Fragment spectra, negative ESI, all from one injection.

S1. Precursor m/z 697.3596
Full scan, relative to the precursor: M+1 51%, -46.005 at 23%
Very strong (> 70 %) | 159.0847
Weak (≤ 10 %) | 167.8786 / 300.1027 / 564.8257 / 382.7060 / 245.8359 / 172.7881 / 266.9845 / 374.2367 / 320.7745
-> No confident match or formula. Observed at 316 s. Energy setting: 30.

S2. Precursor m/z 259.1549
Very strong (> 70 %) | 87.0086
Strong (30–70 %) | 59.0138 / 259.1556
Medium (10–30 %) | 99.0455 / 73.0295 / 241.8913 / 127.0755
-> Ion formula C13H23O5-; adduct and structure open. (p = 0.99). Observed at 316 s. Energy setting: 30.
Fragment ions: 59.0138: C2H3O2-; 73.0295: C3H5O2-; 87.0086: C3H3O3-; 99.0455: C5H7O2-; 127.0755: C7H11O2-; 259.1556: C13H23O5- precursor

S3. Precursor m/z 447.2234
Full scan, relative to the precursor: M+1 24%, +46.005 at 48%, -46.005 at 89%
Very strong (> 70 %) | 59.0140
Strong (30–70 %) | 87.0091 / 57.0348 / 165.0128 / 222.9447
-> Ion formula C21H35O10-; adduct and structure open. Class: Prenol lipids. (p = 0.97). Observed at 316 s. Energy setting: 30.
Fragment ions: 57.0348: C3H5O-; 59.0140: C2H3O2-; 87.0091: C3H3O3-

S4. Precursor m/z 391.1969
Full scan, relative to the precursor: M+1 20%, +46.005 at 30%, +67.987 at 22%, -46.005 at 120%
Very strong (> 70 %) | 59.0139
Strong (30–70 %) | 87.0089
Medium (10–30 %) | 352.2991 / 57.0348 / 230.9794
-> Ion formula C18H31O9-; adduct and structure open. (p = 0.96). Observed at 316 s. Energy setting: 30.
Fragment ions: 57.0348: C3H5O-; 59.0139: C2H3O2-; 87.0089: C3H3O3-

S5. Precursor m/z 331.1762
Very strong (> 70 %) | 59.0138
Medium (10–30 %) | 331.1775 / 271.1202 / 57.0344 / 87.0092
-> Ion formula C16H27O7-; adduct and structure open. (p = 0.98). Observed at 316 s. Energy setting: 30.
Fragment ions: 57.0344: C3H5O-; 59.0138: C2H3O2-; 87.0092: C3H3O3-; 331.1775: C16H27O7- precursor

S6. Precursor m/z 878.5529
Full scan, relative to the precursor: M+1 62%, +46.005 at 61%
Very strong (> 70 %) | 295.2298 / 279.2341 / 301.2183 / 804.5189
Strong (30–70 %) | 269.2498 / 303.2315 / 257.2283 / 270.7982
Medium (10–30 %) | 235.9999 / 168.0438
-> Likely formula C46H78NO9P ([M+CH3COO]-, ion C48H81NO11P-). Class: Glycerophospholipids. (p = 0.91). Observed at 316 s. Energy setting: 30.
Fragment ions: 168.0438: C4H11NO4P-; 257.2283: C19H29-; 295.2298: C21H29N-•; 301.2183: C20H29O2-; 804.5189: C45H75NO9P- (loss of C3H6O2)

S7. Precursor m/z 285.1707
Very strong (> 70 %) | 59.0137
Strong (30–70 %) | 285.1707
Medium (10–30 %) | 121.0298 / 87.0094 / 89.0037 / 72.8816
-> Ion formula C15H25O5-; adduct and structure open. (p = 0.90). Observed at 316 s. Energy setting: 30.
Fragment ions: 59.0137: C2H3O2-; 87.0094: C3H3O3-; 121.0298: C7H5O2-; 285.1707: C15H25O5- precursor

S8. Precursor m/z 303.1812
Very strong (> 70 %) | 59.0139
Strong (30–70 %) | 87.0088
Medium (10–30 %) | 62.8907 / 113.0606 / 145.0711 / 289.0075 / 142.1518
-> Ion formula C15H27O6-; adduct and structure open. (p = 0.98). Observed at 317 s. Energy setting: 30.
Fragment ions: 59.0139: C2H3O2-; 87.0088: C3H3O3-; 113.0606: C6H9O2-

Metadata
Organism or sample type: Caenorhabditis elegans
MS platform: Thermo Orbitrap ID-X Tribrid
Study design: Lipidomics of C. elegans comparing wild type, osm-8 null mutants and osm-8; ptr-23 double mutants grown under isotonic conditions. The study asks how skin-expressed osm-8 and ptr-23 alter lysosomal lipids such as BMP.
Sample metadata: material: whole worms (day 1 adults); method: negative mode lipidomics, C18; time: day 1 adult; genotype: osm-8(dr170) ptr-23(dr180) double mutant; medium: NGM plates with OP50, 51 mM NaCl
Project: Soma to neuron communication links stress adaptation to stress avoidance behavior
